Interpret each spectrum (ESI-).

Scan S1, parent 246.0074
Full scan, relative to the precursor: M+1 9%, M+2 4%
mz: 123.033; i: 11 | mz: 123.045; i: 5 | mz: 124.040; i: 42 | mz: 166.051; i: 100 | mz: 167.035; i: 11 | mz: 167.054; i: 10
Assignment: Likely formula C8H9NO6S ([M-H]-, ion C8H8NO6S-). Class: Organic sulfuric acids and derivatives. Estimated probability 0.99. It comes off at 1.9 min. CE 15.
Peak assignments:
- 123.045 = C7H7O2- loss of CHNO4S
- 124.040 = C6H6NO2- loss of C2H2O4S
- 166.051 = C8H8NO3- loss of SO3
- 167.035 = C8H7O4- loss of HNO2S

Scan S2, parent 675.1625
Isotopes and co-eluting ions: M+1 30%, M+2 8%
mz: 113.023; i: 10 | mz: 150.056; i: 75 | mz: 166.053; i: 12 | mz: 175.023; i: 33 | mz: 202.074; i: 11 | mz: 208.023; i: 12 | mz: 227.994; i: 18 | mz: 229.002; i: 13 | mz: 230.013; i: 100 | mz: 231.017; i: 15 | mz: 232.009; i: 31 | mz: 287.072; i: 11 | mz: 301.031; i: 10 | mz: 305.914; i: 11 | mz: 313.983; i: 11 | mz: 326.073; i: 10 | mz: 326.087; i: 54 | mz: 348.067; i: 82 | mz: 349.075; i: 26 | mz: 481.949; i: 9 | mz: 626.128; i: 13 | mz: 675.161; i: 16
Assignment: Ion formula C28H32N2NaO16-; adduct and structure open. Another ion of the same compound would help confirm this. Estimated probability 0.90. It comes off at 1.8 min. CE 15.
Peak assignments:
- 150.056 = C8H8NO2-
- 202.074 = C8H12NO5-
- 208.023 = C7H7NNaO5-
- 675.161 = precursor

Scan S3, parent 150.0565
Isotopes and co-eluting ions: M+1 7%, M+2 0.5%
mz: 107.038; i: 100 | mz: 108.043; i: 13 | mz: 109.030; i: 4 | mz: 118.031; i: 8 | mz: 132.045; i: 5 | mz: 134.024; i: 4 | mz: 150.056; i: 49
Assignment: Acetaminophen, C8H9NO2, [M-H]-, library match (level 2). SMILES CC(=O)Nc1ccc(O)cc1. Compound class: Phenols. It comes off at 1.9 min. CE 15.
Peak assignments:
- 118.031 = C7H4NO- loss of CH4O
- 132.045 = C8H6NO- loss of H2O
- 134.024 = C7H4NO2- loss of CH4
- 150.056 = precursor

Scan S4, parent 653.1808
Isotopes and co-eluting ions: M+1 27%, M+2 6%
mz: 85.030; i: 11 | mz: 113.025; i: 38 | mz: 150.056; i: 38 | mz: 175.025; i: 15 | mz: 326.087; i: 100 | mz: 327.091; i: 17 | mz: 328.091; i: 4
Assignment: Ion formula C28H33N2O16-; adduct and structure open. Class: Organooxygen compounds. Estimated probability 0.98. It comes off at 1.8 min. CE 15.
Peak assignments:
- 85.030 = C4H5O2-
- 113.025 = C5H5O3-
- 150.056 = C8H8NO2-
- 175.025 = C6H7O6-
- 326.087 = C14H16NO8-

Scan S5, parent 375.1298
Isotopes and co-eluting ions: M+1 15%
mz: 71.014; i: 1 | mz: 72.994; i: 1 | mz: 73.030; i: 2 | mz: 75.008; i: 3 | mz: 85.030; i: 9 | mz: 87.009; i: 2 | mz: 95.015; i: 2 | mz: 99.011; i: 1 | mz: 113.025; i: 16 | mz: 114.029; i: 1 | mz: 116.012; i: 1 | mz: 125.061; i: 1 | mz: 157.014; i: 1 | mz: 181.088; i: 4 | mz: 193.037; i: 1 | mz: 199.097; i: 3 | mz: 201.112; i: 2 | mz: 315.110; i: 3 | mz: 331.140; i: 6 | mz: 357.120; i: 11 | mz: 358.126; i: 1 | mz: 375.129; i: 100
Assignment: Ion formula C16H23O10-; adduct and structure open. Estimated probability 1.00. It comes off at 2.1 min. CE 15.
Peak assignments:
- 71.014 = C3H3O2-
- 72.994 = C2HO3-
- 73.030 = C3H5O2-
- 75.008 = C2H3O3-
- 85.030 = C4H5O2-
- 87.009 = C3H3O3-
- 95.015 = C5H3O2-
- 113.025 = C5H5O3-
- 125.061 = C7H9O2-
- 157.014 = C6H5O5-
- 181.088 = C10H13O3- loss of C6H10O7
- 193.037 = C6H9O7- loss of C10H14O3
- 199.097 = C10H15O4- loss of C6H8O6
- 201.112 = C10H17O4- loss of C6H6O6
- 315.110 = C14H19O8- loss of C2H4O2
- 331.140 = C15H23O8- loss of CO2
- 357.120 = C16H21O9- loss of H2O
- 375.129 = precursor

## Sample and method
Mass spectrometer: Waters SYNAPT G2-S
